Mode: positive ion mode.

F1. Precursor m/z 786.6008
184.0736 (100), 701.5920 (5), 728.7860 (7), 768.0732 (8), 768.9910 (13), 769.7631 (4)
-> Level 3: PC 36:2 | C44H84NO8P | [M+H]+. Sum composition; the individual chains are not resolved. RT = 5387 s.
Fragment ions: 184.0736 C5H15NO4P+

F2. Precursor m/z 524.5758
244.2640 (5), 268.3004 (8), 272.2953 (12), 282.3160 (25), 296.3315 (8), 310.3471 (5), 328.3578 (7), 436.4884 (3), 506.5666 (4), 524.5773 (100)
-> C35H74NO+; most likely C35H73NO as [M+H]+. No structure assigned. RT = 4308 s.
Chance of each structure for C35H73NO [M+H]+: CCCCCCCCCCCCCCCCCC[NH+]([O-])CCCCCCCCCCCCCCCCC (in silico) 0.12; not listed 0.88
Fragment ions: 524.5773 C35H74NO+ precursor; 506.5666 C35H72N+; 436.4884 C30H62N+; 328.3578 C21H46NO+; 310.3471 C21H44N+; 296.3315 C20H42N+; 282.3160 C19H40N+; 272.2953 C17H38NO+; 268.3004 C18H38N+; 244.2640 C15H34NO+

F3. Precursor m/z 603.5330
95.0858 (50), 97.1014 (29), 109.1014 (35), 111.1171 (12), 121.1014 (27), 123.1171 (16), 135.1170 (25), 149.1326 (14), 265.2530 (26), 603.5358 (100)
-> Composition C39H71O4+; not identified further. Likely class: Glycerolipids. RT = 4305 s.
Fragment ions: 603.5358 C39H71O4+ precursor; 265.2530 C18H33O+; 149.1326 C11H17+; 135.1170 C10H15+; 123.1171 C9H15+; 121.1014 C9H13+; 111.1171 C8H15+; 109.1014 C8H13+; 97.1014 C7H13+; 95.0858 C7H11+

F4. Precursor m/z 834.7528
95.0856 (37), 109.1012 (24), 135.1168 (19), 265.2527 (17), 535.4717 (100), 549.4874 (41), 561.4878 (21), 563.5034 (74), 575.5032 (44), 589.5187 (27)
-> [M+NH4]+ of TG 49:2, C52H96O6 (rule-based lipid annotation). Only the total of carbons and double bonds is known. RT = 4216 s.
Fragment ions: 589.5187 C38H69O4+; 575.5032 C37H67O4+; 563.5034 C36H67O4+; 561.4878 C36H65O4+; 549.4874 C35H65O4+; 535.4717 C34H63O4+; 265.2527 C18H33O+; 135.1168 C10H15+; 109.1012 C8H13+; 95.0856 C7H11+

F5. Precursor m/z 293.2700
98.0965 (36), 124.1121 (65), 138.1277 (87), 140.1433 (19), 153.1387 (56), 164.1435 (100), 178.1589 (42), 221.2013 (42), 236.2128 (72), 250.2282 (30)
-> C17H33N4+; most likely C17H32N4 as [M+H]+. No structure assigned. RT = 5391 s.
Fragment ions: 250.2282 C15H28N3+; 236.2128 C14H26N3+; 221.2013 C14H25N2+; 178.1589 C12H20N+; 164.1435 C11H18N+; 153.1387 C9H17N2+; 140.1433 C9H18N+; 138.1277 C9H16N+; 124.1121 C8H14N+; 98.0965 C6H12N+

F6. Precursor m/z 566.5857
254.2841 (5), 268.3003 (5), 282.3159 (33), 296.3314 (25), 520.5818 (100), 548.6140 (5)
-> C37H76NO2+; most likely C37H75NO2 as [M+H]+. No structure assigned. Likely class: Carboxylic acids and derivatives. RT = 4250 s.
Chance of each structure for C37H75NO2 [M+H]+: CCCCCCCCCCCCCCCCCCNC(CCCCCCCCCCCCCCCCC)C(=O)O (in silico) 0.09; CCCCCCCCCCCCCCCCCCC(NCCCCCCCCCCCCCCCCC)C(=O)O (in silico) 0.06; CCCCCCCCCCCCCCCCCCCC(NCCCCCCCCCCCCCCCC)C(=O)O (in silico) 0.03; not listed 0.82
Fragment ions: 520.5818 C36H74N+; 296.3314 C20H42N+; 282.3159 C19H40N+; 268.3003 C18H38N+; 254.2841 C17H36N+

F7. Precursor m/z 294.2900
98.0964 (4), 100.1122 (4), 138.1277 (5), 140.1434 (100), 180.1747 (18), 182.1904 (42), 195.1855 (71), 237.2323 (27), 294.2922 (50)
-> C18H36N3+; most likely C18H35N3 as [M+H]+. No structure assigned. RT = 4919 s.
Fragment ions: 294.2922 C18H36N3+ precursor; 237.2323 C15H29N2+; 195.1855 C12H23N2+; 182.1904 C12H24N+; 180.1747 C12H22N+; 140.1434 C9H18N+; 138.1277 C9H16N+; 100.1122 C6H14N+; 98.0964 C6H12N+

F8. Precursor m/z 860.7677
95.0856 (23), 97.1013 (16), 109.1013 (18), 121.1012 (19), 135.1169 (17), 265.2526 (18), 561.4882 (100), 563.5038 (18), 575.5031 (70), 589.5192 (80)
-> Lipid: TG 51:3 (C54H98O6, [M+NH4]+). Sum composition; the individual chains are not resolved. RT = 4221 s.
Fragment ions: 589.5192 C38H69O4+; 575.5031 C37H67O4+; 563.5038 C36H67O4+; 561.4882 C36H65O4+; 265.2526 C18H33O+; 135.1169 C10H15+; 121.1012 C9H13+; 109.1013 C8H13+; 97.1013 C7H13+; 95.0856 C7H11+

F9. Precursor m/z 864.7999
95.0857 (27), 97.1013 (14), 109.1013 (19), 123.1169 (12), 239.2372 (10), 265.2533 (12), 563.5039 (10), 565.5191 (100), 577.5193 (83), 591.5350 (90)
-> [M+NH4]+ of TG 51:1, C54H102O6 (rule-based lipid annotation). Only the total of carbons and double bonds is known. RT = 4300 s.
Fragment ions: 591.5350 C38H71O4+; 577.5193 C37H69O4+; 565.5191 C36H69O4+; 563.5039 C36H67O4+; 265.2533 C18H33O+; 239.2372 C16H31O+; 123.1169 C9H15+; 109.1013 C8H13+; 97.1013 C7H13+; 95.0857 C7H11+

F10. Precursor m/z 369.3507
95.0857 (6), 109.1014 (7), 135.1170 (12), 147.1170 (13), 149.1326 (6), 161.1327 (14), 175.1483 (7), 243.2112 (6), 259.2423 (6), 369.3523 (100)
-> Composition C27H45+; not identified further. RT = 4365 s.
Fragment ions: 369.3523 C27H45+ precursor; 259.2423 C19H31+; 243.2112 C18H27+; 175.1483 C13H19+; 161.1327 C12H17+; 149.1326 C11H17+; 147.1170 C11H15+; 135.1170 C10H15+; 109.1014 C8H13+; 95.0857 C7H11+

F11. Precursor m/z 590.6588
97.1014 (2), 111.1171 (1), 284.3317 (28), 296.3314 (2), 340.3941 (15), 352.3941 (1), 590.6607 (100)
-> Composition C41H84N+; not identified further. RT = 4569 s.
Chance of each structure for C41H84N [M]+: [(Z)-docos-13-enyl]-heptadecyl-dimethylazanium, CCCCCCCCC=CCCCCCCCCCCCC[N+](C)(C)CCCCCCCCCCCCCCCCC 0.20; not listed 0.80
Fragment ions: 590.6607 C41H84N+ precursor; 352.3941 C24H50N+; 340.3941 C23H50N+; 296.3314 C20H42N+; 284.3317 C19H42N+; 111.1171 C8H15+; 97.1014 C7H13+

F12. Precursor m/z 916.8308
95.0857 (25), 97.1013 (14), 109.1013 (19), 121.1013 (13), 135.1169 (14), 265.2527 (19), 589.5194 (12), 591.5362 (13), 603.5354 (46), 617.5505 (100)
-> [M+NH4]+ of TG 55:3, C58H106O6 (rule-based lipid annotation). Sum composition; the individual chains are not resolved. RT = 4308 s.
Fragment ions: 617.5505 C40H73O4+; 603.5354 C39H71O4+; 591.5362 C38H71O4+; 589.5194 C38H69O4+; 265.2527 C18H33O+; 135.1169 C10H15+; 121.1013 C9H13+; 109.1013 C8H13+; 97.1013 C7H13+; 95.0857 C7H11+

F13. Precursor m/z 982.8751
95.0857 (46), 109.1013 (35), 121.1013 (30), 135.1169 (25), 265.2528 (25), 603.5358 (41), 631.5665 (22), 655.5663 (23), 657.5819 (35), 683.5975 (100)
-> [M+NH4]+ of TG 60:5, C63H112O6 (rule-based lipid annotation). RT = 4340 s.
Fragment ions: 683.5975 C45H79O4+; 657.5819 C43H77O4+; 655.5663 C43H75O4+; 631.5665 C41H75O4+; 603.5358 C39H71O4+; 265.2528 C18H33O+; 135.1169 C10H15+; 121.1013 C9H13+; 109.1013 C8H13+; 95.0857 C7H11+

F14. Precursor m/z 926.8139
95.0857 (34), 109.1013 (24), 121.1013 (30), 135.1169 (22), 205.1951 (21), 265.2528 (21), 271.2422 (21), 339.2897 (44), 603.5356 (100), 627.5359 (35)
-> Level 3: TG 56:5 | C59H104O6 | [M+NH4]+. RT = 4288 s.
Fragment ions: 627.5359 C41H71O4+; 603.5356 C39H71O4+; 339.2897 C21H39O3+; 271.2422 C20H31+; 265.2528 C18H33O+; 205.1951 C15H25+; 135.1169 C10H15+; 121.1013 C9H13+; 109.1013 C8H13+; 95.0857 C7H11+

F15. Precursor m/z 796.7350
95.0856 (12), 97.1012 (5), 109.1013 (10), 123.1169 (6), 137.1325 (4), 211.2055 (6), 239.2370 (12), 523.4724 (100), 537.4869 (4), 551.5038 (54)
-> Lipid: TG 46:0 (C49H94O6, [M+NH4]+). Only the total of carbons and double bonds is known. RT = 4232 s.
Fragment ions: 551.5038 C35H67O4+; 537.4869 C34H65O4+; 523.4724 C33H63O4+; 239.2370 C16H31O+; 211.2055 C14H27O+; 137.1325 C10H17+; 123.1169 C9H15+; 109.1013 C8H13+; 97.1012 C7H13+; 95.0856 C7H11+

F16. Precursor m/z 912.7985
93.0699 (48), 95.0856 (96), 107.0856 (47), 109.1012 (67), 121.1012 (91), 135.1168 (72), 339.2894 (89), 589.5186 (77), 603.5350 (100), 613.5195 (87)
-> Level 3: TG 55:5 | C58H102O6 | [M+NH4]+. RT = 4256 s.
Fragment ions: 613.5195 C40H69O4+; 603.5350 C39H71O4+; 589.5186 C38H69O4+; 339.2894 C21H39O3+; 135.1168 C10H15+; 121.1012 C9H13+; 109.1012 C8H13+; 107.0856 C8H11+; 95.0856 C7H11+; 93.0699 C7H9+

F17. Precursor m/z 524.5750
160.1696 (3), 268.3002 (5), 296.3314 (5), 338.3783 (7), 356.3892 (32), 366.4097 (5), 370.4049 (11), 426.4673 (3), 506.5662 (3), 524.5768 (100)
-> Composition C35H74NO+; not identified further. Likely class: Organonitrogen compounds. RT = 4372 s.
Fragment ions: 524.5768 C35H74NO+ precursor; 506.5662 C35H72N+; 426.4673 C28H60NO+; 370.4049 C24H52NO+; 366.4097 C25H52N+; 356.3892 C23H50NO+; 338.3783 C23H48N+; 296.3314 C20H42N+; 268.3002 C18H38N+; 160.1696 C9H22NO+

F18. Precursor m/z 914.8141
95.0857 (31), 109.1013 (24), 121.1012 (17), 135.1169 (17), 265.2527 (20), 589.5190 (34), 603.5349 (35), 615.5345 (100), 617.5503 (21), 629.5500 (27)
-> [M+NH4]+ of TG 55:4, C58H104O6 (rule-based lipid annotation). Only the total of carbons and double bonds is known. RT = 4276 s.
Fragment ions: 629.5500 C41H73O4+; 617.5503 C40H73O4+; 615.5345 C40H71O4+; 603.5349 C39H71O4+; 589.5190 C38H69O4+; 265.2527 C18H33O+; 135.1169 C10H15+; 121.1012 C9H13+; 109.1013 C8H13+; 95.0857 C7H11+

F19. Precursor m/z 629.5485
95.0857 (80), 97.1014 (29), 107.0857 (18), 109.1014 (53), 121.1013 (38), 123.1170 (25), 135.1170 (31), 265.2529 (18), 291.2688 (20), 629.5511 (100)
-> Tentative composition C41H73O4+. RT = 4297 s.
Fragment ions: 629.5511 C41H73O4+ precursor; 291.2688 C20H35O+; 265.2529 C18H33O+; 135.1170 C10H15+; 123.1170 C9H15+; 121.1013 C9H13+; 109.1014 C8H13+; 107.0857 C8H11+; 97.1014 C7H13+; 95.0857 C7H11+

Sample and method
Sample origin: Homo sapiens
Mass spectrometer: LTQ Orbitrap Velos
Preparation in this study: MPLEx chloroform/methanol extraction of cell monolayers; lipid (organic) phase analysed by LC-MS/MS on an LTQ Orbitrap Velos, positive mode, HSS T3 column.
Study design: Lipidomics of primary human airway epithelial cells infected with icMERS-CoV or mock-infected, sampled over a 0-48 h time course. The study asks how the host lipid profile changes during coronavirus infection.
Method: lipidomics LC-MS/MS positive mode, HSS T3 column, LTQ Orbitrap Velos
Treatment: mock infection
Material: primary human airway epithelial cells
Time: 24 h
Title: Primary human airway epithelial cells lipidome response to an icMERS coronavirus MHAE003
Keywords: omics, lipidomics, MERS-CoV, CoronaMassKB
